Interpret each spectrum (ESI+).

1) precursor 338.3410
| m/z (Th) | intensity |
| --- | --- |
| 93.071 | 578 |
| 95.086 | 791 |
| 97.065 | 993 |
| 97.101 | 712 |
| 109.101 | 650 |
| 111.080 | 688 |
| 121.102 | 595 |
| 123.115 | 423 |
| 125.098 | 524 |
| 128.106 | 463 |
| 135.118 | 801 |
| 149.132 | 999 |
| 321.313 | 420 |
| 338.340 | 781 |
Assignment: C22H44NO+; most likely C22H43NO as [M+H]+. No structure assigned. Class: Fatty Acyls. RT = 9.5 min.
Peak assignments: 338.340 = C22H44NO+ (precursor); 321.313 = C22H41O+ (loss of NH3); 149.132 = C11H17+ (loss of C11H27NO); 135.118 = C10H15+; 128.106 = C7H14NO+; 125.098 = C8H13O+; 123.115 = C9H15+; 121.102 = C9H13+; 111.080 = C7H11O+; 109.101 = C8H13+; 97.101 = C7H13+; 97.065 = C6H9O+; 95.086 = C7H11+; 93.071 = C7H9+

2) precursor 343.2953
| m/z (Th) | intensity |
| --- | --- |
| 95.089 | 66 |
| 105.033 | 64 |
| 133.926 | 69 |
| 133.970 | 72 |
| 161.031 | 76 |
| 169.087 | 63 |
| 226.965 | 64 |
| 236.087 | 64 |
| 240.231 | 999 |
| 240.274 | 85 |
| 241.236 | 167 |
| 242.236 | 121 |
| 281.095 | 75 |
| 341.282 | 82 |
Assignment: Ion formula C19H39N2O3+; adduct and structure open. Class: Carboxylic acids and derivatives. RT = 5.2 min.
Peak assignments: 240.231 = C15H30NO+ (loss of C4H9NO2); 169.087 = C9H13O3+ (loss of C10H26N2); 105.033 = C7H5O+

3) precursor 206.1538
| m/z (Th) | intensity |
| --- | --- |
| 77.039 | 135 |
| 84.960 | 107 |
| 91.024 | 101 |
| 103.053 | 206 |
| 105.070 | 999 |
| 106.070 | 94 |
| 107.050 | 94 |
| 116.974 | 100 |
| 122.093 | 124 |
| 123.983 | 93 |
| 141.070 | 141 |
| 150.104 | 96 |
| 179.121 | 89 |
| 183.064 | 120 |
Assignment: Ion formula C13H20NO+; adduct and structure open. Class: Benzene and substituted derivatives. RT = 5.7 min.
Peak assignments: 107.050 = C7H7O+ (loss of C6H13N); 105.070 = C8H9+ (loss of C5H11NO); 103.053 = C8H7+ (loss of C5H13NO); 77.039 = C6H5+ (loss of C7H15NO)

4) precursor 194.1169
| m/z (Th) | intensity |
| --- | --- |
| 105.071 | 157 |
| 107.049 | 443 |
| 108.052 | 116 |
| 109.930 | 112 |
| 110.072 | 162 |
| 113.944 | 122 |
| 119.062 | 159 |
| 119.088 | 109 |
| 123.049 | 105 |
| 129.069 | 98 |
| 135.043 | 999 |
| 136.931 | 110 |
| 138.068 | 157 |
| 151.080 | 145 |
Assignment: Ion formula C11H16NO2+; adduct and structure open. RT = 7.6 min.
Peak assignments: 135.043 = C8H7O2+ (loss of C3H9N); 129.069 = C10H9+ (loss of CH7NO2); 107.049 = C7H7O+ (loss of C4H9NO); 105.071 = C8H9+ (loss of C3H7NO2)

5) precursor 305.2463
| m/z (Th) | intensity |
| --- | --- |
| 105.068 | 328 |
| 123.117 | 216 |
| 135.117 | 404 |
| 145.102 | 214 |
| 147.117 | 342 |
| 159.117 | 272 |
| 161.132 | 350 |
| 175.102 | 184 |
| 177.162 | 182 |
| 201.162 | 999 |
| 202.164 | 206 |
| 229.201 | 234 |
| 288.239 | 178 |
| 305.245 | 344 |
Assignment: Ion formula C20H33O2+; adduct and structure open. RT = 9.7 min.
Peak assignments: 305.245 = C20H33O2+ (precursor); 201.162 = C15H21+ (loss of C5H12O2); 161.132 = C12H17+ (loss of C8H16O2); 159.117 = C12H15+ (loss of C8H18O2); 147.117 = C11H15+ (loss of C9H18O2); 145.102 = C11H13+ (loss of C9H20O2); 135.117 = C10H15+ (loss of C10H18O2); 123.117 = C9H15+ (loss of C11H18O2); 105.068 = C8H9+

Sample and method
Source given for the study: environmental samples
MS platform: maXis
Study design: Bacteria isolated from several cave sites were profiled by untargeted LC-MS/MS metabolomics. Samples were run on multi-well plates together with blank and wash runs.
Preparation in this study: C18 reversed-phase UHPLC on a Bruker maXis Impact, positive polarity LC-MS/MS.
Material: bacterial isolate
Setting: cave
Study: Cave Bacteria Metabolic Profiling
Accession: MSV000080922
